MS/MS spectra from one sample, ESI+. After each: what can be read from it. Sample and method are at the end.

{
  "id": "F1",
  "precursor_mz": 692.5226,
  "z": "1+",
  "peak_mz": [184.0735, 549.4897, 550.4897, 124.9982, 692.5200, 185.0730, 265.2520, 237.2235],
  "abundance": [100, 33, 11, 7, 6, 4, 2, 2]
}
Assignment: Level 3: PC 29:0 | C37H74NO8P | [M+H]+. tR 587 s.
Peak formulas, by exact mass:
184.0735 C5H15NO4P+
549.4897 C35H65O4+
692.5200 C37H75NO8P+ (precursor)

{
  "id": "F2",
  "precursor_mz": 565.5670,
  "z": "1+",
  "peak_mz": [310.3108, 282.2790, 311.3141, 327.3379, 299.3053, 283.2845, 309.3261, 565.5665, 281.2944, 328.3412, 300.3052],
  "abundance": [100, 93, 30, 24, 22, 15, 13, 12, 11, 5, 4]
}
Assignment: Likely formula C36H72N2O2 ([M+H]+, ion C36H73N2O2+). Class: Fatty Acyls. (p = 0.99). tR 784 s.
Peak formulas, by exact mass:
281.2944 C18H37N2+
282.2790 C18H36NO+
299.3053 C18H39N2O+
309.3261 C20H41N2+
310.3108 C20H40NO+
327.3379 C20H43N2O+
565.5665 C36H73N2O2+ (precursor)
Ranked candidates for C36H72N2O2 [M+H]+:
N-[2-(hexadecanoylamino)ethyl]octadecanamide, CCCCCCCCCCCCCCCCCC(=O)NCCNC(=O)CCCCCCCCCCCCCCC (59%)
other (41%)

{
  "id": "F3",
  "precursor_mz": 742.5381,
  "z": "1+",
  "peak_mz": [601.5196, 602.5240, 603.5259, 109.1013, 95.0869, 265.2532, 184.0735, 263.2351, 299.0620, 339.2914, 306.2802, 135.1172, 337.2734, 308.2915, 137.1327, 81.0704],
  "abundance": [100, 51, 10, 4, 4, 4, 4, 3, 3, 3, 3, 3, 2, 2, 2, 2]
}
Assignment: Level 3: PE 36:3 | C41H76NO8P | [M+H]+. Sum composition; the individual chains are not resolved. tR 626 s.
Peak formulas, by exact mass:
109.1013 C8H13+
265.2532 C18H33O+
601.5196 C39H69O4+

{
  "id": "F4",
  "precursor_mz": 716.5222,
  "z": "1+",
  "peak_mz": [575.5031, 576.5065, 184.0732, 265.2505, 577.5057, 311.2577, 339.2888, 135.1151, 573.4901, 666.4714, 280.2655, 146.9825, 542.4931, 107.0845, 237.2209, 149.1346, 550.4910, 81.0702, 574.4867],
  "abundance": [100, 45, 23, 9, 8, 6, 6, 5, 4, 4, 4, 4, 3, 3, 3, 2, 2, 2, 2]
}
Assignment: The ion is C39H75NO8P+. (p = 1.00). tR 575 s.
Peak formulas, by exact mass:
184.0732 C5H15NO4P+
311.2577 C19H35O3+
339.2888 C21H39O3+
573.4901 C37H65O4+
575.5031 C37H67O4+

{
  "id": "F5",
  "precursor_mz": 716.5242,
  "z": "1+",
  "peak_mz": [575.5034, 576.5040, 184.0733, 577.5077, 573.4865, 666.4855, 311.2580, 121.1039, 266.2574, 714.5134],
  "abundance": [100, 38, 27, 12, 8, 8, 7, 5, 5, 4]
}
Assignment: The ion is C39H75NO8P+. (p = 1.00). tR 571 s.
Peak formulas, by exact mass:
184.0733 C5H15NO4P+
311.2580 C19H35O3+
573.4865 C37H65O4+
575.5034 C37H67O4+
666.4855 C38H69NO6P+ (loss of CH6O2)

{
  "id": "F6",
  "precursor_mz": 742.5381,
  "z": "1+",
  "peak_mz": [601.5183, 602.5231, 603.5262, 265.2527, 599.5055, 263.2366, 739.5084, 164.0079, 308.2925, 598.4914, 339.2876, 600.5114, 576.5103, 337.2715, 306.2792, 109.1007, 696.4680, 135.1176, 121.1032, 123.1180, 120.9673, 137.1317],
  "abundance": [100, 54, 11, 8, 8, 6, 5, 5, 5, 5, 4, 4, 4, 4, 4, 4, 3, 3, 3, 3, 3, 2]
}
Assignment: Fragments are those of a phosphatidylethanolamine. Mass fits PE 36:3, C41H76NO8P, as [M+H]+. tR 585 s.
Peak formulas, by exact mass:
263.2366 C18H31O+
265.2527 C18H33O+
576.5103 C33H71NO4P+
599.5055 C39H67O4+
600.5114 C35H71NO4P+
601.5183 C39H69O4+

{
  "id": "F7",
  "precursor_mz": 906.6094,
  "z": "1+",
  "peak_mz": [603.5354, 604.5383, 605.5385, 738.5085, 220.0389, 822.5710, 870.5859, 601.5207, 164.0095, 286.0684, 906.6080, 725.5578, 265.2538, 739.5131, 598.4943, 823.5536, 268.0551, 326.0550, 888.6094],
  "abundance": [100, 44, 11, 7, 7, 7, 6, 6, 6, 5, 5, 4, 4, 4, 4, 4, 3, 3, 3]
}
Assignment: The ion is C47H89NO13P+. (p = 0.99). tR 587 s.
Peak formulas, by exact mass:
265.2538 C18H33O+
286.0684 C8H17NO8P+
601.5207 C39H69O4+
603.5354 C39H71O4+
725.5578 C42H77O9+
870.5859 C47H85NO11P+ (loss of 2 H2O)
906.6080 C47H89NO13P+ (precursor)

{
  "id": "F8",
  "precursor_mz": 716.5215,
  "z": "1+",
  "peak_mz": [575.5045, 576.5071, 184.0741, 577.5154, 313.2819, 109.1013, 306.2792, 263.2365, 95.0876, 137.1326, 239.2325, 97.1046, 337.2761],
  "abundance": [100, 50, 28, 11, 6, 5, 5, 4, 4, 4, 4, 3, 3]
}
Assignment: The ion is C39H75NO8P+. Class: Glycerophospholipids. (p = 1.00). tR 614 s.
Peak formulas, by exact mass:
109.1013 C8H13+
184.0741 C5H15NO4P+
263.2365 C18H31O+
306.2792 C20H36NO+
575.5045 C37H67O4+

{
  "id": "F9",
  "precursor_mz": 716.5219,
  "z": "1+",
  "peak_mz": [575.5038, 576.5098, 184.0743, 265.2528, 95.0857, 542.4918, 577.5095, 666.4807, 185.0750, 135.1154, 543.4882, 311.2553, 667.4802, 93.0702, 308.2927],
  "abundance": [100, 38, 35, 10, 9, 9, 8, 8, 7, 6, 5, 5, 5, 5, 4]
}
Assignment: The ion is C39H75NO8P+. Class: Glycerophospholipids. (p = 1.00). tR 572 s.
Peak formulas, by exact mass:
93.0702 C7H9+
95.0857 C7H11+
184.0743 C5H15NO4P+
265.2528 C18H33O+
542.4918 C36H64NO2+
543.4882 C33H68O3P+
575.5038 C37H67O4+

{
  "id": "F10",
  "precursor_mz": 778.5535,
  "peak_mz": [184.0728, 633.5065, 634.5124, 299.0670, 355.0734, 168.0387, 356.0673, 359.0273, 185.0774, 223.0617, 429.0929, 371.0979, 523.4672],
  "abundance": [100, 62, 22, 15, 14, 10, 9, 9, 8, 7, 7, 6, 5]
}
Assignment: Unassigned. tR 626 s.

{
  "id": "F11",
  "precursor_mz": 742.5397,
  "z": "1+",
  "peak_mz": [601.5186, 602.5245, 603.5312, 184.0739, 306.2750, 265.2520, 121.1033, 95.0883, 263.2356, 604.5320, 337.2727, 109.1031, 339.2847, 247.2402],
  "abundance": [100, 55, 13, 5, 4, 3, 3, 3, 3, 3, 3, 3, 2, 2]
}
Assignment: The ion is C41H77NO8P+. Class: Glycerophospholipids. (p = 1.00). tR 790 s.
Peak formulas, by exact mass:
184.0739 C5H15NO4P+
601.5186 C39H69O4+
602.5245 C35H73NO4P+

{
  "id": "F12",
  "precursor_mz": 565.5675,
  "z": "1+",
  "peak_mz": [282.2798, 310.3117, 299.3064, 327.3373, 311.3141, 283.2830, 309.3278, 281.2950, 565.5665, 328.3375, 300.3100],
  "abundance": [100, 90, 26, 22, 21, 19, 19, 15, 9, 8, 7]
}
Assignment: Likely formula C36H72N2O2 ([M+H]+, ion C36H73N2O2+). Class: Fatty Acyls. (p = 0.99). tR 787 s.
Peak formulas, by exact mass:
281.2950 C18H37N2+
282.2798 C18H36NO+
299.3064 C18H39N2O+
309.3278 C20H41N2+
310.3117 C20H40NO+
327.3373 C20H43N2O+
565.5665 C36H73N2O2+ (precursor)
Ranked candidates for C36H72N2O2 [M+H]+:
N-[2-(hexadecanoylamino)ethyl]octadecanamide, CCCCCCCCCCCCCCCCCC(=O)NCCNC(=O)CCCCCCCCCCCCCCC (59%)
other (41%)

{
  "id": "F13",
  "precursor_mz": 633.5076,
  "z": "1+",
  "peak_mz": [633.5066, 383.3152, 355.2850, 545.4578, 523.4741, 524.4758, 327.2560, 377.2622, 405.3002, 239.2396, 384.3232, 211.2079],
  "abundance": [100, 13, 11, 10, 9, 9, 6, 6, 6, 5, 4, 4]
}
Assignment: Likely formula C37H70O6 ([M+Na]+, ion C37H70NaO6+). (p = 0.98). tR 623 s.
Peak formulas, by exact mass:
355.2850 C21H39O4+
383.3152 C23H43O4+
523.4741 C33H63O4+
545.4578 C35H61O4+ (loss of C2H9NaO2)
633.5066 C37H70NaO6+ (precursor)

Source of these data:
Instrument: maXis
Study design: Metabolite profiling of commercial and homemade yogurts, milk with yogurt culture, and organic milk from a food metabolomics class project. Samples differ by product type and brand, with a few runs of solvent blanks and standards.
Method: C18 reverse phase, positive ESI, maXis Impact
Run type: blank
Dataset: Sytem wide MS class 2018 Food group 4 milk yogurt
Tags: yogurt, milk, food, GFOP
